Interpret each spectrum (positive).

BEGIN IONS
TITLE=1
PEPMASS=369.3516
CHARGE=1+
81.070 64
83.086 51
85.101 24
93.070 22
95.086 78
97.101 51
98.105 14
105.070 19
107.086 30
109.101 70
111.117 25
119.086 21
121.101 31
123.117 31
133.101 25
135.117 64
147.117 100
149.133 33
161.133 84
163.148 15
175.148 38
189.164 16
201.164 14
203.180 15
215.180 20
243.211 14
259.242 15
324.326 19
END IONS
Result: No confident match or formula. RT 9.1 min.

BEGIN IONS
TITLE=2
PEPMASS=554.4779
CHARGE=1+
79.054 12 C6H7+
81.070 43 C6H9+
83.086 37 C6H11+
93.070 19 C7H9+
95.086 48 C7H11+
97.065 15 C6H9O+
97.101 29 C7H13+
107.086 20 C8H11+
109.101 34 C8H13+
111.081 32 C7H11O+
111.117 14 C8H15+
121.101 63
123.117 20
135.117 44
137.133 8 C10H17+
149.133 14
191.179 19 C14H23+
209.190 12 C14H25O+
219.211 15 C16H27+
237.221 9 C16H29O+
283.226 100 C17H31O3+
284.230 21
285.242 11 C17H33O3+
311.258 98 C19H35O3+
312.261 21
447.347 10
519.441 25 C33H59O4+ (H2O + NH3 lost)
520.444 10
END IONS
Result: Level 3: DG 14:1_16:1 | C33H60O5 | [M+NH4]+. Double-bond positions are not determined. RT 9.4 min.

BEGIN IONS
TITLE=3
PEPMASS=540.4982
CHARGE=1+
79.054 2
81.070 4
82.065 3
83.086 3
93.070 2
95.086 5 C7H11+
97.101 2
109.101 3
121.101 3
238.253 24 C16H32N+
239.256 5
250.229 6
250.253 100 C17H32N+
251.256 19
252.267 3
264.268 11 C18H34N+
265.273 2
268.263 12 C17H34NO+
269.266 2
272.258 3
282.279 3
286.274 2
492.477 5 C32H62NO2+ (CH4O2 lost)
493.481 2
504.478 7 C33H62NO2+ (2 H2O lost)
505.480 3
522.487 4
524.503 7
END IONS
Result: Composition C33H66NO4+; not identified further. (p = 1.00). RT 9.4 min.

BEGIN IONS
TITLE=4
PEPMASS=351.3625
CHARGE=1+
81.070 63 C6H9+
82.073 4
83.086 80 C6H11+
84.089 5
85.065 5 C5H9O+
85.101 18 C6H13+
93.070 3
95.060 7
95.086 73 C7H11+
96.089 6
97.101 100 C7H13+
98.105 8
99.055 7
109.101 52 C8H13+
110.105 5
111.117 52 C8H15+
112.120 6
121.101 3
123.117 31
124.121 3
125.133 17 C9H17+
135.116 3
137.132 15 C10H17+
139.148 4 C10H19+
151.148 7 C11H19+
165.164 4 C12H21+
333.351 5 C24H45+ (H2O lost)
351.363 8 C24H47O+ precursor
END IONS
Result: Composition C24H47O+; not identified further. (p = 0.97). RT 9.2 min.

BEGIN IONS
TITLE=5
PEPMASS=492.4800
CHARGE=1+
79.054 2
81.070 6 C6H9+
82.065 7 C5H8N+
83.086 4
93.070 3
95.086 8 C7H11+
97.101 3
109.101 5 C8H13+
121.101 5
135.117 3
224.237 3
226.217 2
236.237 25 C16H30N+
237.241 5
250.253 12 C17H32N+
252.269 11 C17H34N+
254.248 6 C16H32NO+
264.230 3
264.242 5
264.268 100 C18H34N+
265.272 21
268.263 7 C17H34NO+
282.279 13 C18H36NO+
283.282 3
292.300 2
447.346 2
474.467 3
492.478 7 C32H62NO2+ precursor
END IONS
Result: ceramide; Cer 18:1;O2/14:0; C32H63NO3; [M+H-H2O]+. RT 9.4 min.

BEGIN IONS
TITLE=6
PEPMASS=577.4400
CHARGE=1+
81.070 6 C6H9+
83.086 3 C6H11+
85.102 2 C6H13+
93.071 2
95.086 8 C7H11+
97.101 3 C7H13+
105.071 2 C5H10FO+
107.086 2
109.101 5 C8H13+
119.087 2 C6H12FO+
121.101 5
123.116 3
133.103 2 C7H14FO+
135.117 3
147.118 1 C8H16FO+
149.134 2
265.178 3
285.241 3 C13H29N6O+
293.208 24
294.211 4
296.263 2 C13H32F2N5+
305.208 27
306.212 5
324.289 5
342.301 3 C18H37FN5+
447.354 2 C28H45F2N2+
560.505 3
577.443 100 C32H55F2N6O+ precursor
END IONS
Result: C32H55F2N6O+ fits the precursor and fragments; [M+H]+ of C32H54F2N6O. Structure not assigned. RT 9.5 min.

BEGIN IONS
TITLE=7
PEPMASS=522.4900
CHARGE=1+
81.070 12 C6H9+
82.065 6 C5H8N+
83.086 7 C6H11+
93.070 5 C7H9+
95.086 14 C7H11+
97.101 8 C7H13+
107.086 5 C8H11+
109.101 8 C8H13+
121.101 11
123.117 4
135.117 7
217.195 5 C16H25+
235.206 4
238.253 10 C16H32N+
250.253 100 C17H32N+
251.256 21
252.268 4
262.253 10 C18H32N+
264.268 41 C18H34N+
265.272 7
268.263 12 C17H34NO+
278.284 6 C19H36N+
282.279 4 C18H36NO+
283.226 5 C17H31O3+
297.242 4
447.347 4
504.478 8 C33H62NO2+ (H2O lost)
505.483 4
END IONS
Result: Level 3: Cer 33:2;O2 | C33H63NO3 | [M+H]+. RT 9.2 min.

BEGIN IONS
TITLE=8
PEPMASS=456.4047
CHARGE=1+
85.029 100 C4H5O2+
86.032 5
95.086 3
144.102 3
397.332 4
447.347 2
456.405 41 C27H54NO4+ precursor
END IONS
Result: acylcarnitine; CAR 20:0; C27H53NO4; [M+H]+. RT 9.4 min.

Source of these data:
Listed for the study as a whole: Homo sapiens, Propionibacterium acnes
Mass spectrometer: Q Exactive
Preparation in this study: Hair follicle extracts analysed by LC-MS/MS on a Q Exactive (untargeted); targeted detection on a triple quadrupole.
Material: hair follicle extract
Title: hair follicles propimycin detection
MassIVE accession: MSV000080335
